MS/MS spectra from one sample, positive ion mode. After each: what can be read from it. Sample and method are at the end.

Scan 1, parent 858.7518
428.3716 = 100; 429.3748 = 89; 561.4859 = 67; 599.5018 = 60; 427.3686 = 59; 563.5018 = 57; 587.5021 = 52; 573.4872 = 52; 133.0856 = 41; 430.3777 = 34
Composition C54H100NO6+; not identified further. Likely class: Glycerolipids. Estimated probability 0.94. RT 11.9 min. Collision energy 35.
Peaks:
m/z 599.5018 C39H67O4+
m/z 587.5021 C38H67O4+
m/z 573.4872 C37H65O4+
m/z 563.5018 C36H67O4+
m/z 561.4859 C36H65O4+
m/z 428.3716 C25H50NO4+

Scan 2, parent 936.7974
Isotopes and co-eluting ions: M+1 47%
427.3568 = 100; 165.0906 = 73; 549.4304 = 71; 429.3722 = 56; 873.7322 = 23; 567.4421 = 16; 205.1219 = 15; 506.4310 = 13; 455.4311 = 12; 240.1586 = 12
No annotation. RT 11.7 min. Collision energy 35.

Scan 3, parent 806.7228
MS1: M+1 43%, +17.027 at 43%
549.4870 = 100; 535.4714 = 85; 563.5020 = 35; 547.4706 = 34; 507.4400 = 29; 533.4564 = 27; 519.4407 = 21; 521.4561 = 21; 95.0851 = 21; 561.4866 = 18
[M+NH4]+ of TG 47:2, C50H92O6 (rule-based lipid annotation). RT 11.8 min. Collision energy 35.
Peaks:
m/z 563.5020 C36H67O4+
m/z 561.4866 C36H65O4+
m/z 549.4870 C35H65O4+
m/z 547.4706 C35H63O4+
m/z 535.4714 C34H63O4+
m/z 533.4564 C34H61O4+
m/z 521.4561 C33H61O4+
m/z 519.4407 C33H59O4+
m/z 507.4400 C32H59O4+
m/z 95.0851 C7H11+

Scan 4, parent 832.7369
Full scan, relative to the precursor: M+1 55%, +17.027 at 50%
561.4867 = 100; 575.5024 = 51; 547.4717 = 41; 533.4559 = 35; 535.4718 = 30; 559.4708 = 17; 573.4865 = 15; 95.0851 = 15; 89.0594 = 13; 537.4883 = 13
triacylglycerol; TG 49:3; C52H94O6; [M+NH4]+. RT 11.8 min. Collision energy 35.
Peaks:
m/z 575.5024 C37H67O4+
m/z 573.4865 C37H65O4+
m/z 561.4867 C36H65O4+
m/z 559.4708 C36H63O4+
m/z 547.4717 C35H63O4+
m/z 537.4883 C34H65O4+
m/z 535.4718 C34H63O4+
m/z 533.4559 C34H61O4+
m/z 95.0851 C7H11+

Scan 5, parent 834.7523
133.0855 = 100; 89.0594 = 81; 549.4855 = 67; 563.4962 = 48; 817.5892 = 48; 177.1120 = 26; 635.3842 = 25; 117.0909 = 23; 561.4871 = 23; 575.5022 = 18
Likely formula C52H96O6 ([M+NH4]+, ion C52H100NO6+). Likely class: Glycerolipids. Estimated probability 0.92. RT 11.9 min. Collision energy 35.
Peaks:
m/z 575.5022 C37H67O4+
m/z 561.4871 C36H65O4+
m/z 549.4855 C35H65O4+
m/z 117.0909 C6H13O2+

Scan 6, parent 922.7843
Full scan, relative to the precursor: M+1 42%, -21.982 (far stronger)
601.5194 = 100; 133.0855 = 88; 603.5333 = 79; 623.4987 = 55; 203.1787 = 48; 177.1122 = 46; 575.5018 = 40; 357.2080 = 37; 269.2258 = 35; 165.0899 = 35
Composition C59H104NO6+; not identified further. Likely class: Glycerolipids. Estimated probability 1.00. RT 12.0 min. Collision energy 35.
Peaks:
m/z 603.5333 C39H71O4+
m/z 575.5018 C37H67O4+
m/z 357.2080 C25H27NO+•
m/z 269.2258 C20H29+
m/z 203.1787 C15H23+
m/z 165.0899 C10H13O2+

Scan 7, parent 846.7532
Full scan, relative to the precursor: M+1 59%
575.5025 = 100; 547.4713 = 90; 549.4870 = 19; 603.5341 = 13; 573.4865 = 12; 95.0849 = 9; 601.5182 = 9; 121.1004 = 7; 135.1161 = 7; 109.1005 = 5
[M+NH4]+ of TG 50:3, C53H96O6 (rule-based lipid annotation). RT 11.9 min. Collision energy 35.
Peaks:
m/z 603.5341 C39H71O4+
m/z 601.5182 C39H69O4+
m/z 575.5025 C37H67O4+
m/z 573.4865 C37H65O4+
m/z 549.4870 C35H65O4+
m/z 547.4713 C35H63O4+
m/z 135.1161 C10H15+
m/z 121.1004 C9H13+
m/z 109.1005 C8H13+
m/z 95.0849 C7H11+

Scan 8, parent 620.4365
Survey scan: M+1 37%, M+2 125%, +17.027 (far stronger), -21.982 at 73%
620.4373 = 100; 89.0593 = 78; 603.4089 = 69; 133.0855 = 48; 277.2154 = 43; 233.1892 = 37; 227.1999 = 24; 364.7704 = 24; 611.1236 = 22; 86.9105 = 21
Likely formula C32H58O10 ([M+NH4]+, ion C32H62NO10+). Estimated probability 0.94. RT 12.0 min. Collision energy 35.
Peaks:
m/z 620.4373 C32H62NO10+ (precursor)
m/z 603.4089 C32H59O10+ (loss of NH3)
m/z 277.2154 C18H29O2+
m/z 233.1892 C16H25O+
m/z 227.1999 C14H27O2+
m/z 89.0593 C4H9O2+
Chance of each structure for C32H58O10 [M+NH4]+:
Igepal CA, CC(C)(C)CC(C)(C)c1ccc(OCCOCCOCCOCCOCCOCCOCCOCCOCCO)cc1 0.29
CCCCCCCCc1ccc(OCCOCCOCCOCCOCCOCCOCCOCCOCCO)cc1 0.17
CCCCCCCCc1ccccc1OCCOCCOCCOCCOCCOCCOCCOCCOCCO 0.03
not listed 0.51

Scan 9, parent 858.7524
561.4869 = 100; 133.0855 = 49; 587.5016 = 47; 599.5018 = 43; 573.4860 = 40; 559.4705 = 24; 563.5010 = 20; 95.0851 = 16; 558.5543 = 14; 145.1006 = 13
Likely formula C54H96O6 ([M+NH4]+, ion C54H100NO6+). Likely class: Glycerolipids. Estimated probability 0.97. RT 11.7 min. Collision energy 35.
Peaks:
m/z 599.5018 C39H67O4+
m/z 587.5016 C38H67O4+
m/z 573.4860 C37H65O4+
m/z 563.5010 C36H67O4+
m/z 561.4869 C36H65O4+
m/z 559.4705 C36H63O4+
m/z 145.1006 C11H13+
m/z 95.0851 C7H11+

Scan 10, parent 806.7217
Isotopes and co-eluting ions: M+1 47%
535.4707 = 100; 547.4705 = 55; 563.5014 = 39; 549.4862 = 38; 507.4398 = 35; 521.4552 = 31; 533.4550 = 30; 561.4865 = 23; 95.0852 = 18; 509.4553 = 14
[M+NH4]+ of TG 47:2, C50H92O6 (rule-based lipid annotation). RT 11.7 min. Collision energy 35.
Peaks:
m/z 563.5014 C36H67O4+
m/z 561.4865 C36H65O4+
m/z 549.4862 C35H65O4+
m/z 547.4705 C35H63O4+
m/z 535.4707 C34H63O4+
m/z 533.4550 C34H61O4+
m/z 521.4552 C33H61O4+
m/z 509.4553 C32H61O4+
m/z 507.4398 C32H59O4+
m/z 95.0852 C7H11+

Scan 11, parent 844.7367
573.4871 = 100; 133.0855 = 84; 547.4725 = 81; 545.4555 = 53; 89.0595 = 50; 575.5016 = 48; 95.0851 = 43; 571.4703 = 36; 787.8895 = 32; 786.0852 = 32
Likely formula C53H94O6 ([M+NH4]+, ion C53H98NO6+). Likely class: Glycerolipids. Estimated probability 1.00. RT 11.8 min. Collision energy 35.
Peaks:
m/z 575.5016 C37H67O4+
m/z 573.4871 C37H65O4+
m/z 571.4703 C37H63O4+
m/z 547.4725 C35H63O4+
m/z 545.4555 C35H61O4+
m/z 95.0851 C7H11+

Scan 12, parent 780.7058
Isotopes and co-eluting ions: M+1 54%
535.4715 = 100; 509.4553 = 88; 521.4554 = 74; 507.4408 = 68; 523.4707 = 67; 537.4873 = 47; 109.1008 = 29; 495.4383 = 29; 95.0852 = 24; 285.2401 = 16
triacylglycerol; TG 45:1; C48H90O6; [M+NH4]+. RT 11.8 min. Collision energy 35.
Peaks:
m/z 537.4873 C34H65O4+
m/z 535.4715 C34H63O4+
m/z 523.4707 C33H63O4+
m/z 521.4554 C33H61O4+
m/z 509.4553 C32H61O4+
m/z 507.4408 C32H59O4+
m/z 495.4383 C31H59O4+
m/z 109.1008 C8H13+
m/z 95.0852 C7H11+

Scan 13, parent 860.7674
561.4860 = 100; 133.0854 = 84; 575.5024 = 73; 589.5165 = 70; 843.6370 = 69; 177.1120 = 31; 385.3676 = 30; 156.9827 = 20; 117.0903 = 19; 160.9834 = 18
Likely formula C54H98O6 ([M+NH4]+, ion C54H102NO6+). Likely class: Glycerolipids. Estimated probability 1.00. RT 12.0 min. Collision energy 35.
Peaks:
m/z 589.5165 C38H69O4+
m/z 575.5024 C37H67O4+
m/z 561.4860 C36H65O4+
m/z 385.3676 C24H49O3+
m/z 117.0903 C6H13O2+

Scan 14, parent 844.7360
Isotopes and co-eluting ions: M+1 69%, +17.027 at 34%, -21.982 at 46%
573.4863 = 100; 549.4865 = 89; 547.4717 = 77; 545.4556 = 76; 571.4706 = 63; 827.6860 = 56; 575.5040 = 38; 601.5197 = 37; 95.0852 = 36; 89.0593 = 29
[M+NH4]+ of TG 50:4, C53H94O6 (rule-based lipid annotation). Sum composition; the individual chains are not resolved. RT 11.7 min. Collision energy 35.
Peaks:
m/z 601.5197 C39H69O4+
m/z 575.5040 C37H67O4+
m/z 573.4863 C37H65O4+
m/z 571.4706 C37H63O4+
m/z 549.4865 C35H65O4+
m/z 547.4717 C35H63O4+
m/z 545.4556 C35H61O4+
m/z 95.0852 C7H11+

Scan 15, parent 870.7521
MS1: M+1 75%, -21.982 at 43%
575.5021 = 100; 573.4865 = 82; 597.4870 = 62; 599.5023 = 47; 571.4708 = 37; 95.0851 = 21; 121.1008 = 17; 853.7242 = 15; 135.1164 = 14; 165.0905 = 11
triacylglycerol; TG 52:5; C55H96O6; [M+NH4]+. Only the total of carbons and double bonds is known. RT 11.7 min. Collision energy 35.
Peaks:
m/z 853.7242 C55H97O6+ (loss of NH3)
m/z 599.5023 C39H67O4+
m/z 597.4870 C39H65O4+
m/z 575.5021 C37H67O4+
m/z 573.4865 C37H65O4+
m/z 571.4708 C37H63O4+
m/z 165.0905 C10H13O2+
m/z 135.1164 C10H15+
m/z 121.1008 C9H13+
m/z 95.0851 C7H11+

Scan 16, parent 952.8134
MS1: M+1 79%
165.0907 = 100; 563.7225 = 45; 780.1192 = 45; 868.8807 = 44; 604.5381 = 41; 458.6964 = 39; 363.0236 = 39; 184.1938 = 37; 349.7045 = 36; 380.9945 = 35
Not annotated. RT 11.7 min. Collision energy 35.

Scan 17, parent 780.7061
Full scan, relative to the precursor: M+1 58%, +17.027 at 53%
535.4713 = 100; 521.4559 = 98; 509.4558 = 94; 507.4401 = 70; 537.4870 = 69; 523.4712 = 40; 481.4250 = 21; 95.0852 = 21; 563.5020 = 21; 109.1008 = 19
Lipid: TG 45:1 (C48H90O6, [M+NH4]+). Sum composition; the individual chains are not resolved. RT 11.7 min. Collision energy 35.
Peaks:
m/z 563.5020 C36H67O4+
m/z 537.4870 C34H65O4+
m/z 535.4713 C34H63O4+
m/z 523.4712 C33H63O4+
m/z 521.4559 C33H61O4+
m/z 509.4558 C32H61O4+
m/z 507.4401 C32H59O4+
m/z 481.4250 C30H57O4+
m/z 109.1008 C8H13+
m/z 95.0852 C7H11+

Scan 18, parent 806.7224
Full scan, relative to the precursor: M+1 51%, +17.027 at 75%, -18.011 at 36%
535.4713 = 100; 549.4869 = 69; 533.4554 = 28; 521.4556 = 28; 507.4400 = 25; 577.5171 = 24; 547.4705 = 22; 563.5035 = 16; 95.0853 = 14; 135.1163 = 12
Lipid: TG 47:2 (C50H92O6, [M+NH4]+). RT 11.9 min. Collision energy 35.
Peaks:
m/z 577.5171 C37H69O4+
m/z 563.5035 C36H67O4+
m/z 549.4869 C35H65O4+
m/z 547.4705 C35H63O4+
m/z 535.4713 C34H63O4+
m/z 533.4554 C34H61O4+
m/z 521.4556 C33H61O4+
m/z 507.4400 C32H59O4+
m/z 135.1163 C10H15+
m/z 95.0853 C7H11+

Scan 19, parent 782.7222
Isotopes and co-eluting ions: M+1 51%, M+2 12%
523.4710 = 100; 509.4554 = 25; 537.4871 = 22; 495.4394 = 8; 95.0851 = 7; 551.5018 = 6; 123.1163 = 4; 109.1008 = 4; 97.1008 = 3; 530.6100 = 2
Level 3: TG 45:0 | C48H92O6 | [M+NH4]+. Sum composition; the individual chains are not resolved. RT 11.9 min. Collision energy 35.
Peaks:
m/z 551.5018 C35H67O4+
m/z 537.4871 C34H65O4+
m/z 523.4710 C33H63O4+
m/z 509.4554 C32H61O4+
m/z 495.4394 C31H59O4+
m/z 123.1163 C9H15+
m/z 95.0851 C7H11+

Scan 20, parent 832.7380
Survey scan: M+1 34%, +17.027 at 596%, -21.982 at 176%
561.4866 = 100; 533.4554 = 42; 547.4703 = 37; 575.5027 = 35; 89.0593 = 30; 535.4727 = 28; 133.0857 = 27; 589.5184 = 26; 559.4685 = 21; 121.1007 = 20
Tentative composition C52H98NO6+. RT 11.9 min. Collision energy 35.
Peaks:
m/z 589.5184 C38H69O4+
m/z 575.5027 C37H67O4+
m/z 561.4866 C36H65O4+
m/z 559.4685 C36H63O4+
m/z 547.4703 C35H63O4+
m/z 533.4554 C34H61O4+
m/z 121.1007 C9H13+

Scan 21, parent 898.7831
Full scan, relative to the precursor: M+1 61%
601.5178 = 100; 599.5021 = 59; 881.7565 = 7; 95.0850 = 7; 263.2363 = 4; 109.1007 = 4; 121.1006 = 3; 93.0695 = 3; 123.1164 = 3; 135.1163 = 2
[M+NH4]+ of TG 54:5, C57H100O6 (rule-based lipid annotation). RT 12.0 min. Collision energy 35.
Peaks:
m/z 881.7565 C57H101O6+ (loss of NH3)
m/z 601.5178 C39H69O4+
m/z 599.5021 C39H67O4+
m/z 263.2363 C18H31O+
m/z 109.1007 C8H13+
m/z 95.0850 C7H11+

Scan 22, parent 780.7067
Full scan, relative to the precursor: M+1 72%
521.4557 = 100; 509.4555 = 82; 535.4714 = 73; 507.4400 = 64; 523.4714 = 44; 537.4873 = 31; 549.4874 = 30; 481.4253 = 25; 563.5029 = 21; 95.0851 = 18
triacylglycerol; TG 45:1; C48H90O6; [M+NH4]+. Only the total of carbons and double bonds is known. RT 11.7 min. Collision energy 35.
Peaks:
m/z 563.5029 C36H67O4+
m/z 549.4874 C35H65O4+
m/z 537.4873 C34H65O4+
m/z 535.4714 C34H63O4+
m/z 523.4714 C33H63O4+
m/z 521.4557 C33H61O4+
m/z 509.4555 C32H61O4+
m/z 507.4400 C32H59O4+
m/z 481.4253 C30H57O4+
m/z 95.0851 C7H11+

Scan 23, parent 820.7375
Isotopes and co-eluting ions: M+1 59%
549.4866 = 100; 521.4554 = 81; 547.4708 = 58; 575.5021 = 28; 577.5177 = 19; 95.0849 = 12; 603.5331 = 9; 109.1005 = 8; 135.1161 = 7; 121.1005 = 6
Level 3: TG 48:2 | C51H94O6 | [M+NH4]+. RT 11.9 min. Collision energy 35.
Peaks:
m/z 603.5331 C39H71O4+
m/z 577.5177 C37H69O4+
m/z 575.5021 C37H67O4+
m/z 549.4866 C35H65O4+
m/z 547.4708 C35H63O4+
m/z 521.4554 C33H61O4+
m/z 135.1161 C10H15+
m/z 121.1005 C9H13+
m/z 109.1005 C8H13+
m/z 95.0849 C7H11+

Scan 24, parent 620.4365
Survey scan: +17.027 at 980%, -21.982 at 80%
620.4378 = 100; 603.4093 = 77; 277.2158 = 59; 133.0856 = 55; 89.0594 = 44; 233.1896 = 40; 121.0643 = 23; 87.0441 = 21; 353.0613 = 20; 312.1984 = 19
Likely formula C32H58O10 ([M+NH4]+, ion C32H62NO10+). Estimated probability 0.93. RT 11.6 min. Collision energy 35.
Peaks:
m/z 620.4378 C32H62NO10+ (precursor)
m/z 603.4093 C32H59O10+ (loss of NH3)
m/z 277.2158 C18H29O2+
m/z 233.1896 C16H25O+
m/z 121.0643 C8H9O+
m/z 89.0594 C4H9O2+
m/z 87.0441 C4H7O2+
Chance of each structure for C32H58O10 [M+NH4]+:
Igepal CA, CC(C)(C)CC(C)(C)c1ccc(OCCOCCOCCOCCOCCOCCOCCOCCOCCO)cc1 0.29
CCCCCCCCc1ccc(OCCOCCOCCOCCOCCOCCOCCOCCOCCO)cc1 0.17
CCCCCCCCc1ccccc1OCCOCCOCCOCCOCCOCCOCCOCCOCCO 0.03
not listed 0.51

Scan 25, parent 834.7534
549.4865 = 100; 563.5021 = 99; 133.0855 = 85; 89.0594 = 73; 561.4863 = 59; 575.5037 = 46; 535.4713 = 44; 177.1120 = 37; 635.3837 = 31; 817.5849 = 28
Tentative composition C52H100NO6+. RT 12.0 min. Collision energy 35.
Peaks:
m/z 575.5037 C37H67O4+
m/z 563.5021 C36H67O4+
m/z 561.4863 C36H65O4+
m/z 549.4865 C35H65O4+
m/z 535.4713 C34H63O4+

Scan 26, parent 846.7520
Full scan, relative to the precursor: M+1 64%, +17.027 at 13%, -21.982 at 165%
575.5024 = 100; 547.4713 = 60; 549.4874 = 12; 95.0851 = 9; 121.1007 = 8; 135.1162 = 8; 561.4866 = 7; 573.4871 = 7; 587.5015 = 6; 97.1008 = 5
Likely formula C53H96O6 ([M+NH4]+, ion C53H100NO6+). Likely class: Glycerolipids. Estimated probability 0.95. RT 11.9 min. Collision energy 35.
Peaks:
m/z 587.5015 C38H67O4+
m/z 575.5024 C37H67O4+
m/z 573.4871 C37H65O4+
m/z 561.4866 C36H65O4+
m/z 549.4874 C35H65O4+
m/z 547.4713 C35H63O4+
m/z 135.1162 C10H15+
m/z 121.1007 C9H13+
m/z 97.1008 C7H13+
m/z 95.0851 C7H11+

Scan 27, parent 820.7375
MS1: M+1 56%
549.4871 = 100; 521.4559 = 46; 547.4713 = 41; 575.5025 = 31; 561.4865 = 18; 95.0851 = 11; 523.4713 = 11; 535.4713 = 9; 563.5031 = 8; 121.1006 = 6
Lipid: TG 48:2 (C51H94O6, [M+NH4]+). RT 11.9 min. Collision energy 35.
Peaks:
m/z 575.5025 C37H67O4+
m/z 563.5031 C36H67O4+
m/z 561.4865 C36H65O4+
m/z 549.4871 C35H65O4+
m/z 547.4713 C35H63O4+
m/z 535.4713 C34H63O4+
m/z 523.4713 C33H63O4+
m/z 521.4559 C33H61O4+
m/z 121.1006 C9H13+
m/z 95.0851 C7H11+

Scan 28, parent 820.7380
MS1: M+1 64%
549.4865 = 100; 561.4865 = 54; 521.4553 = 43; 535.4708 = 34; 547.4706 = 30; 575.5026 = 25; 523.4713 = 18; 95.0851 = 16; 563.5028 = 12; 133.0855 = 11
triacylglycerol; TG 48:2; C51H94O6; [M+NH4]+. RT 11.8 min. Collision energy 35.
Peaks:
m/z 575.5026 C37H67O4+
m/z 563.5028 C36H67O4+
m/z 561.4865 C36H65O4+
m/z 549.4865 C35H65O4+
m/z 547.4706 C35H63O4+
m/z 535.4708 C34H63O4+
m/z 523.4713 C33H63O4+
m/z 521.4553 C33H61O4+
m/z 95.0851 C7H11+

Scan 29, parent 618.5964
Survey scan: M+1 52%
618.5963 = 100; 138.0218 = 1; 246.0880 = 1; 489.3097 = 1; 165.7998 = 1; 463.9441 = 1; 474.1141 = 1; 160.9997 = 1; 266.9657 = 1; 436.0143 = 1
No annotation. RT 11.8 min. Collision energy 35.

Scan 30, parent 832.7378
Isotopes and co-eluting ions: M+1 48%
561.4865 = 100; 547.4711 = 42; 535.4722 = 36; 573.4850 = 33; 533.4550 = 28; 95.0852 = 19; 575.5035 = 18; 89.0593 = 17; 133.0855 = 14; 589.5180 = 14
Level 3: TG 49:3 | C52H94O6 | [M+NH4]+. Only the total of carbons and double bonds is known. RT 11.7 min. Collision energy 35.
Peaks:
m/z 589.5180 C38H69O4+
m/z 575.5035 C37H67O4+
m/z 573.4850 C37H65O4+
m/z 561.4865 C36H65O4+
m/z 547.4711 C35H63O4+
m/z 535.4722 C34H63O4+
m/z 533.4550 C34H61O4+
m/z 95.0852 C7H11+

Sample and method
Organism: Homo sapiens
MS platform: Obitrap ID-X Tribrid
Method: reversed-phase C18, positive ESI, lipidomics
Decomposition stage: Skeletonised
Clinical group: deceased body donor
Material: tibial bone
Time: 219 days post-mortem
Study: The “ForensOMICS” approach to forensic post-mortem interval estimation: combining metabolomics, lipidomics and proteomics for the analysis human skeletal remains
